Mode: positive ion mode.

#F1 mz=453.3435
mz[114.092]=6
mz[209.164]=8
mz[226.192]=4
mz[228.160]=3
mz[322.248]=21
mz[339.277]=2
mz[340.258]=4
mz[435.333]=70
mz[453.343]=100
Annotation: Ion formula C24H45N4O4+; adduct and structure open. It comes off at 258 s.
Assigned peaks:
- m/z 453.343 C24H45N4O4+ precursor
- m/z 435.333 C24H43N4O3+ loss of H2O
- m/z 340.258 C18H34N3O3+
- m/z 322.248 C18H32N3O2+
- m/z 228.160 C12H22NO3+
- m/z 226.192 C12H24N3O+
- m/z 209.164 C12H21N2O+
- m/z 114.092 C6H12NO+

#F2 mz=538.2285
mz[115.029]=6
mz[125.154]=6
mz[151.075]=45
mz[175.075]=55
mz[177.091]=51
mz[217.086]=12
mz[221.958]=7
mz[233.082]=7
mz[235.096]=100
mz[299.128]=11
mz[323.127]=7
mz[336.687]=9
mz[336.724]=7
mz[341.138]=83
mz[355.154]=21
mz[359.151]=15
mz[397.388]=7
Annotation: Likely formula C26H32O11 ([M+NH4]+, ion C26H36NO11+). It comes off at 326 s.
Assigned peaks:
- m/z 359.151 C23H21NO3+•
- m/z 355.154 C21H23O5+
- m/z 341.138 C20H21O5+
- m/z 299.128 C18H19O4+
- m/z 235.096 C13H15O4+
- m/z 233.082 C13H13O4+
- m/z 217.086 C13H13O3+
- m/z 177.091 C11H13O2+
- m/z 175.075 C11H11O2+
- m/z 151.075 C9H11O2+
Chance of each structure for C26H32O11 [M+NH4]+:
- Symplocosin, COc1cc(C2OCC3C(c4ccc(OC5OC(CO)C(O)C(O)C5O)c(OC)c4)OCC23)ccc1O: 11%
- none of these: 89%

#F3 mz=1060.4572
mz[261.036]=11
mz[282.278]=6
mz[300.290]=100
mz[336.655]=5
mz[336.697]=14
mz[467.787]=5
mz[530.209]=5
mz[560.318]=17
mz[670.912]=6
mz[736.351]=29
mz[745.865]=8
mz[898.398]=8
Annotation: No annotation. It comes off at 397 s.

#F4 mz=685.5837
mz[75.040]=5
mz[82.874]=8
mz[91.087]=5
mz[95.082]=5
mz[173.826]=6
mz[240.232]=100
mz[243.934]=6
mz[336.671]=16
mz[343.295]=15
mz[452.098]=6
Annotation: Unassigned. It comes off at 407 s.

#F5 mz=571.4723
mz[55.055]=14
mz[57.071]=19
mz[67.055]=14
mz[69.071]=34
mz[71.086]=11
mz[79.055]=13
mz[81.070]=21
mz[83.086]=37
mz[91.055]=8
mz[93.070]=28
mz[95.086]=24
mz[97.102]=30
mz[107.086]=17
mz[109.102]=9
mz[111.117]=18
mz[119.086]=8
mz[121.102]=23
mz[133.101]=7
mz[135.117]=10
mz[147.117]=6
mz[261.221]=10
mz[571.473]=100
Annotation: Ion formula C37H63O4+; adduct and structure open. It comes off at 426 s.
Assigned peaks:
- m/z 571.473 C37H63O4+ precursor
- m/z 261.221 C18H29O+
- m/z 147.117 C11H15+
- m/z 135.117 C10H15+
- m/z 133.101 C10H13+
- m/z 121.102 C9H13+
- m/z 119.086 C9H11+
- m/z 111.117 C8H15+
- m/z 109.102 C8H13+
- m/z 107.086 C8H11+
- m/z 97.102 C7H13+
- m/z 95.086 C7H11+
- m/z 93.070 C7H9+
- m/z 91.055 C7H7+
- m/z 83.086 C6H11+
- m/z 81.070 C6H9+
- m/z 79.055 C6H7+
- m/z 71.086 C5H11+
- m/z 69.071 C5H9+
- m/z 67.055 C5H7+
- m/z 57.071 C4H9+
- m/z 55.055 C4H7+

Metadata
Organism or sample type: Begonia
Mass spectrometer: Orbitrap Fusion
Run details: setting: botanical garden, adult live plants; material: stem
Project: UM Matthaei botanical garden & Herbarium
Keywords: Plant peptides
